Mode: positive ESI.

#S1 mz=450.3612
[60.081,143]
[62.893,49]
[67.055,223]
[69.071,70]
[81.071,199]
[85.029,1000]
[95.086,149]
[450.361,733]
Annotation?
Composition C27H48NO4+; not identified further. Likely class: Fatty Acyls. Estimated probability 1.00. Elutes at 7.1 min.
Annotated peaks: 60.081 C3H10N+ | 67.055 C5H7+ | 69.071 C5H9+ | 81.071 C6H9+ | 85.029 C4H5O2+ | 95.086 C7H11+ | 450.361 C27H48NO4+ (precursor)

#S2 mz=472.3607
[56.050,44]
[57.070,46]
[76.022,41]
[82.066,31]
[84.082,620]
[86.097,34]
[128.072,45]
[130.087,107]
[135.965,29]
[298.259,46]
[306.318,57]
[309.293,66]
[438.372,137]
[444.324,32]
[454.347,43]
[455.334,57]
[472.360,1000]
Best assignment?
C25H50N3O3S+ fits the precursor and fragments; [M+H]+ of C25H49N3O3S. Structure not assigned. Elutes at 7.2 min.
Annotated peaks: 56.050 C3H6N+ | 57.070 C4H9+ | 76.022 C2H6NS+ | 82.066 C5H8N+ | 84.082 C5H10N+ | 86.097 C5H12N+ | 128.072 C6H10NO2+ | 130.087 C6H12NO2+ | 298.259 C18H36NS+ | 306.318 C21H40N+ | 309.293 C19H37N2O+ | 438.372 C25H48N3O3+ (H2S lost) | 455.334 C25H47N2O3S+ (NH3 lost) | 472.360 C25H50N3O3S+ (precursor)

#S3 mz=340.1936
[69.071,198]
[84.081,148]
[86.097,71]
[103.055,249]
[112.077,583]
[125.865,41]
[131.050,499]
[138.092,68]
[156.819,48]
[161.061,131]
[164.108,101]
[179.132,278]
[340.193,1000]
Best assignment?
Composition C21H26NO3+; not identified further. Likely class: Benzodioxoles. Estimated probability 0.99. Elutes at 7.2 min.
Annotated peaks: 69.071 C5H9+ | 84.081 C5H10N+ | 86.097 C5H12N+ | 103.055 C8H7+ | 112.077 C6H10NO+ | 131.050 C9H7O+ | 138.092 C8H12NO+ | 161.061 C10H9O2+ | 164.108 C10H14NO+ | 179.132 C11H17NO+• | 340.193 C21H26NO3+ (precursor)

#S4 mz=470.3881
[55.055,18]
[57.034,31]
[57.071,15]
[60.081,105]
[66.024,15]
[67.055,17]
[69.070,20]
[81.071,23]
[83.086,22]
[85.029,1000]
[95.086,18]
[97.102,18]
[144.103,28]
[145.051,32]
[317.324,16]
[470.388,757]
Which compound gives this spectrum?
CAR 20:1;O, C27H51NO5, [M+H]+; acylcarnitine by its class-specific fragments. Elutes at 7.2 min.
Annotated peaks: 60.081 C3H10N+ | 85.029 C4H5O2+ | 470.388 C27H52NO5+ (precursor)

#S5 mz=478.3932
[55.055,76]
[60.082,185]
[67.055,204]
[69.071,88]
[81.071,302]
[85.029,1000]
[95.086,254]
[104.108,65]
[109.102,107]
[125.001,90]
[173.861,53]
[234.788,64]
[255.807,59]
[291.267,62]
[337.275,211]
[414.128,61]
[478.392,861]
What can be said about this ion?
Composition C29H52NO4+; not identified further. Estimated probability 1.00. Elutes at 7.4 min.
Annotated peaks: 55.055 C4H7+ | 60.082 C3H10N+ | 67.055 C5H7+ | 69.071 C5H9+ | 81.071 C6H9+ | 85.029 C4H5O2+ | 95.086 C7H11+ | 104.108 C5H14NO+ | 109.102 C8H13+ | 478.392 C29H52NO4+ (precursor)

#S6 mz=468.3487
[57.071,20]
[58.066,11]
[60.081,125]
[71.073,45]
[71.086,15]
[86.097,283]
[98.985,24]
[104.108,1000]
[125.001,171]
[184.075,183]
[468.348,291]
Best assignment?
Composition C23H51NO6P+; not identified further. Likely class: Glycerophospholipids. Possibly formed in the source. Estimated probability 1.00. Elutes at 7.5 min.
Annotated peaks: 60.081 C3H10N+ | 86.097 C5H12N+ | 104.108 C5H14NO+ | 125.001 C2H6O4P+ | 184.075 C5H15NO4P+ | 468.348 C23H51NO6P+ (precursor)

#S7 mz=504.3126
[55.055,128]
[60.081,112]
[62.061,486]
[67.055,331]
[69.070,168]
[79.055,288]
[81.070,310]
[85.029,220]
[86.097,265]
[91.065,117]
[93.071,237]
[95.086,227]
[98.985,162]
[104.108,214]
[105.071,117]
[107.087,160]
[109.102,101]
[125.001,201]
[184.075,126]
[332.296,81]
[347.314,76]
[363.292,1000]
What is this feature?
Composition C25H47NO7P+; not identified further. Likely class: Glycerophospholipids. Estimated probability 1.00. Elutes at 7.6 min.
Annotated peaks: 55.055 C4H7+ | 60.081 C3H10N+ | 62.061 C2H8NO+ | 67.055 C5H7+ | 69.070 C5H9+ | 79.055 C6H7+ | 81.070 C6H9+ | 85.029 C4H5O2+ | 86.097 C5H12N+ | 93.071 C7H9+ | 95.086 C7H11+ | 98.985 H4O4P+ | 104.108 C5H14NO+ | 105.071 C8H9+ | 107.087 C8H11+ | 109.102 C8H13+ | 125.001 C2H6O4P+ | 184.075 C5H15NO4P+ | 363.292 C23H39O3+

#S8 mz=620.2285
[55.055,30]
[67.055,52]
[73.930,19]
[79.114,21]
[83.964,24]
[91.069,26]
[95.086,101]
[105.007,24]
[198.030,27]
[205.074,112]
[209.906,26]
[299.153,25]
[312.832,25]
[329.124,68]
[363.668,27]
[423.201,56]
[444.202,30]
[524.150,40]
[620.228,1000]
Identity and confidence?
[M+Na]+ of C26H34F3N7O4S: Elexacaftor, Cc1nn(C)cc1S(=O)(=O)NC(=O)c1ccc(-n2ccc(OCC(C)(C)C(F)(F)F)n2)nc1N1CC(C)CC1(C)C, or an isomer much like it. Likely class: Pyridines and derivatives. Estimated probability 0.95. Elutes at 7.8 min.
Annotated peaks: 55.055 C4H7+ | 67.055 C5H7+ | 95.086 C7H11+ | 105.007 C3H2N2NaO+ | 620.228 C26H34F3N7NaO4S+ (precursor)
Possible structures for C26H34F3N7O4S [M+Na]+ (probability): Elexacaftor, Cc1nn(C)cc1S(=O)(=O)NC(=O)c1ccc(-n2ccc(OCC(C)(C)C(F)(F)F)n2)nc1N1CC(C)CC1(C)C 48% | none of these 52%

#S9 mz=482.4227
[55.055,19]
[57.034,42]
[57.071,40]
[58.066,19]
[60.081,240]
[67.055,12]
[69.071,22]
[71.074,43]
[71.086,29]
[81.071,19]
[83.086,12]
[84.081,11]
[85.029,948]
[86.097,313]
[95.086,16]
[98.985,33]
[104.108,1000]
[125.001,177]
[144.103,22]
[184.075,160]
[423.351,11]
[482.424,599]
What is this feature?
CAR 22:1, C29H55NO4, [M+H]+; acylcarnitine by its class-specific fragments. Elutes at 7.8 min.
Annotated peaks: 57.034 C3H5O+ | 60.081 C3H10N+ | 85.029 C4H5O2+ | 86.097 C5H12N+ | 104.108 C5H14NO+ | 184.075 C9H12O4+• | 482.424 C29H56NO4+ (precursor)

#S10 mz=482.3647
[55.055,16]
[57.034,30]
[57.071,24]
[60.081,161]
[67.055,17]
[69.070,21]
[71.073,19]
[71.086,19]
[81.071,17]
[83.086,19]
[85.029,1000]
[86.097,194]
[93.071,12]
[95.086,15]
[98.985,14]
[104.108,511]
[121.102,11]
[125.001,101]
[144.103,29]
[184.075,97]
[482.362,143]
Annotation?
Composition C24H53NO6P+; not identified further. Likely class: Glycerophospholipids. Estimated probability 1.00. Elutes at 7.9 min.
Annotated peaks: 60.081 C3H10N+ | 85.029 C4H5O2+ | 86.097 C5H12N+ | 104.108 C5H14NO+ | 125.001 C2H6O4P+ | 184.075 C5H15NO4P+ | 482.362 C24H53NO6P+ (precursor)

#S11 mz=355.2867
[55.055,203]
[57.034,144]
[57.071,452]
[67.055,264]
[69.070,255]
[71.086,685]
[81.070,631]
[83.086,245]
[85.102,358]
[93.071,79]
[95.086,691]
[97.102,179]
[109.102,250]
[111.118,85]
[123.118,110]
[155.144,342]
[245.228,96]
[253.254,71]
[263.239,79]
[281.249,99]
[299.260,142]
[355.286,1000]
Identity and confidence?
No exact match. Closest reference: MG 14:0 ([M+H-H2O]+ 285.2424), shifted by +70.0419 (+C4H6O). 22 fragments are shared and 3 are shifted. Ion formula C21H39O4+. Treat the relationship as a lead only. Elutes at 7.9 min.
Annotated peaks: 55.055 C4H7+ | 57.034 C3H5O+ | 57.071 C4H9+ | 67.055 C5H7+ | 69.070 C5H9+ | 71.086 C5H11+ | 81.070 C6H9+ | 83.086 C6H11+ | 85.102 C6H13+ | 93.071 C7H9+ | 95.086 C7H11+ | 97.102 C7H13+ | 109.102 C8H13+ | 111.118 C8H15+ | 123.118 C9H15+ | 155.144 C10H19O+ | 263.239 C18H31O+ (C3H8O3 lost) | 299.260 C18H35O3+ (C3H4O lost) | 355.286 C21H39O4+ (precursor)

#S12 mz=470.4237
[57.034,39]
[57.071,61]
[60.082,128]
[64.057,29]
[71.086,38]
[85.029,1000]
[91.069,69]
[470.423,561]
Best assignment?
Composition C28H56NO4+; not identified further. Likely class: Fatty Acyls. Estimated probability 1.00. Elutes at 7.9 min.
Annotated peaks: 57.071 C4H9+ | 60.082 C3H10N+ | 85.029 C4H5O2+ | 470.423 C28H56NO4+ (precursor)

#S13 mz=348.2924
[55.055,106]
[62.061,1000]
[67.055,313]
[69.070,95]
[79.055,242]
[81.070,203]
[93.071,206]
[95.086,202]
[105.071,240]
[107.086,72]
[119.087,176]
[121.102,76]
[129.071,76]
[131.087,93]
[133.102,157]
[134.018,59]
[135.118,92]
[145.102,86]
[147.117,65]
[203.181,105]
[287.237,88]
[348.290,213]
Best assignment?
[M+H]+ of NAE 20:4, C22H37NO2 (rule-based lipid annotation). Elutes at 8.0 min.
Annotated peaks: 55.055 C4H7+ | 62.061 C2H8NO+ | 67.055 C5H7+ | 69.070 C5H9+ | 79.055 C6H7+ | 81.070 C6H9+ | 93.071 C7H9+ | 95.086 C7H11+ | 105.071 C8H9+ | 107.086 C8H11+ | 119.087 C9H11+ | 121.102 C9H13+ | 129.071 C10H9+ | 131.087 C10H11+ | 133.102 C10H13+ | 135.118 C10H15+ | 145.102 C11H13+ | 147.117 C11H15+ | 203.181 C15H23+ | 348.290 C22H38NO2+ (precursor)

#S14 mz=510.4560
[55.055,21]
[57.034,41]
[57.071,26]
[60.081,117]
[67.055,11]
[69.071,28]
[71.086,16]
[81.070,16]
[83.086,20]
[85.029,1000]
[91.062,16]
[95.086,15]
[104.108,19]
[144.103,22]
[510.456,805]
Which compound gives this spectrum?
Composition C31H60NO4+; not identified further. Likely class: Fatty Acyls. Estimated probability 0.98. Elutes at 8.1 min.
Annotated peaks: 57.034 C3H5O+ | 60.081 C3H10N+ | 85.029 C4H5O2+ | 510.456 C31H60NO4+ (precursor)

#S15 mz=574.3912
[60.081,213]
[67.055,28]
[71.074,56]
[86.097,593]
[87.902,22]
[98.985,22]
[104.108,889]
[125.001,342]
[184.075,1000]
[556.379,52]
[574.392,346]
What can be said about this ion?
lysophosphatidylcholine; LPC 22:3; C30H56NO7P; [M+H]+. Elutes at 8.1 min.
Annotated peaks: 60.081 C3H10N+ | 86.097 C5H12N+ | 104.108 C5H14NO+ | 125.001 C2H6O4P+ | 184.075 C5H15NO4P+ | 556.379 C30H55NO6P+ (H2O lost) | 574.392 C30H57NO7P+ (precursor)

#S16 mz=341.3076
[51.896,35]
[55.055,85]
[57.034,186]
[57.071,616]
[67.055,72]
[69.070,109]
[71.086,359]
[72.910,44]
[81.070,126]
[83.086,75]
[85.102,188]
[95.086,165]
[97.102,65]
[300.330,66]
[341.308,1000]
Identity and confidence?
Composition C21H41O3+; not identified further. Likely class: Glycerolipids. Estimated probability 1.00. Elutes at 8.1 min.
Annotated peaks: 55.055 C4H7+ | 57.034 C3H5O+ | 57.071 C4H9+ | 67.055 C5H7+ | 69.070 C5H9+ | 71.086 C5H11+ | 81.070 C6H9+ | 83.086 C6H11+ | 85.102 C6H13+ | 95.086 C7H11+ | 97.102 C7H13+ | 341.308 C21H41O3+ (precursor)

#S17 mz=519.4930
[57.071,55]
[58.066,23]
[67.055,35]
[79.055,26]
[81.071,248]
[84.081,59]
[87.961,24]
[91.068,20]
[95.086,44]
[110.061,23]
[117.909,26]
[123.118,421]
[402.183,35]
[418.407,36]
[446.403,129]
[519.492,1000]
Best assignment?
Composition C33H63N2O2+; not identified further. Estimated probability 0.92. Elutes at 8.2 min.
Annotated peaks: 57.071 C4H9+ | 58.066 C3H8N+ | 67.055 C5H7+ | 79.055 C6H7+ | 81.071 C6H9+ | 84.081 C5H10N+ | 95.086 C7H11+ | 110.061 C6H8NO+ | 123.118 C9H15+ | 418.407 C28H52NO+ | 446.403 C29H52NO2+ (C4H11N lost) | 519.492 C33H63N2O2+ (precursor)

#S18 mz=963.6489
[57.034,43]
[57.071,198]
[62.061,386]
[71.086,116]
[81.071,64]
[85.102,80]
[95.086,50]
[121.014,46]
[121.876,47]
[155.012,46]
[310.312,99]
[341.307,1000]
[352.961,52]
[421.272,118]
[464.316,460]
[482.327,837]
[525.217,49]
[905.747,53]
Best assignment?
Composition C46H97N2O14P2+; not identified further. Likely class: Glycerophospholipids. Estimated probability 0.96. Elutes at 8.2 min.
Annotated peaks: 57.034 C3H5O+ | 57.071 C4H9+ | 62.061 C2H8NO+ | 71.086 C5H11+ | 81.071 C6H9+ | 85.102 C6H13+ | 95.086 C7H11+ | 121.014 C3H5O5+ | 155.012 C3H8O5P+ | 310.312 C20H40NO+ | 341.307 C21H41O3+ | 421.272 C23H37N2O5+ | 464.316 C23H47NO6P+ | 482.327 C23H49NO7P+

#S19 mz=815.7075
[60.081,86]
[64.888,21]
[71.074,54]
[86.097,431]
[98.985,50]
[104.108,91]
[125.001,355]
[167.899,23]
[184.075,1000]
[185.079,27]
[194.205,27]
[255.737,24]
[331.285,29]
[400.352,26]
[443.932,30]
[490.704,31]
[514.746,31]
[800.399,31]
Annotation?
Lipid: SM 42:1;O2 (C47H95N2O6P, [M+H]+). Elutes at 8.2 min.
Annotated peaks: 60.081 C3H10N+ | 86.097 C5H12N+ | 98.985 H4O4P+ | 104.108 C5H14NO+ | 125.001 C2H6O4P+ | 184.075 C5H15NO4P+

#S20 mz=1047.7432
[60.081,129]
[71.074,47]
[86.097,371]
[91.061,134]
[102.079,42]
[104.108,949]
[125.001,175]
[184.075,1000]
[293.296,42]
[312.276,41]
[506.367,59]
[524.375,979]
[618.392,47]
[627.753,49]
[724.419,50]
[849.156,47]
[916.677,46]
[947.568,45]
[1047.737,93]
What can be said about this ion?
Composition C52H109N2O14P2+; not identified further. Estimated probability 0.99. Elutes at 8.2 min.
Annotated peaks: 60.081 C3H10N+ | 86.097 C5H12N+ | 104.108 C5H14NO+ | 125.001 C2H6O4P+ | 184.075 C5H15NO4P+ | 506.367 C33H48NO3+ | 618.392 C28H62NO9P2+ | 1047.737 C52H109N2O14P2+ (precursor)

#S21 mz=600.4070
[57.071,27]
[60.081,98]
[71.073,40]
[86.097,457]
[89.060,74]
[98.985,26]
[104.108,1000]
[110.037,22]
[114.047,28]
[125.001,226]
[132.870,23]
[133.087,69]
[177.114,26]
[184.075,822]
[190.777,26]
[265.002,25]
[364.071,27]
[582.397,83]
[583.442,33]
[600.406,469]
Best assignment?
Lipid: LPC 24:4 (C32H58NO7P, [M+H]+). Elutes at 8.3 min.
Annotated peaks: 60.081 C3H10N+ | 86.097 C5H12N+ | 104.108 C5H14NO+ | 125.001 C2H6O4P+ | 184.075 C5H15NO4P+ | 582.397 C32H57NO6P+ (H2O lost) | 600.406 C32H59NO7P+ (precursor)

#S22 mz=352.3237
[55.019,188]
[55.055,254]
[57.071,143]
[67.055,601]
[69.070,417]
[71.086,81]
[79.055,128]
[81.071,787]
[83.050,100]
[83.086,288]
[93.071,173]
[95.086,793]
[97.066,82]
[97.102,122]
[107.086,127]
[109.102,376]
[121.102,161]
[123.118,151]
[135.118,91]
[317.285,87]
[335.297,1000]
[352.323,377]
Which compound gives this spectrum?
Composition C22H42NO2+; not identified further. Estimated probability 1.00. Elutes at 8.3 min.
Annotated peaks: 55.019 C3H3O+ | 55.055 C4H7+ | 57.071 C4H9+ | 67.055 C5H7+ | 69.070 C5H9+ | 71.086 C5H11+ | 79.055 C6H7+ | 81.071 C6H9+ | 83.050 C5H7O+ | 83.086 C6H11+ | 93.071 C7H9+ | 95.086 C7H11+ | 97.066 C6H9O+ | 97.102 C7H13+ | 107.086 C8H11+ | 109.102 C8H13+ | 121.102 C9H13+ | 123.118 C9H15+ | 135.118 C10H15+ | 317.285 C22H37O+ (H2O + NH3 lost) | 335.297 C22H39O2+ (NH3 lost) | 352.323 C22H42NO2+ (precursor)

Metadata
Organism: Homo sapiens
Mass spectrometer: Q Exactive
Clinical group: cystic fibrosis
Treatment: before Trikafta
Dataset: Metabolome Dynamics after Trikafta Administration in Cystic Fibrosis
Accession: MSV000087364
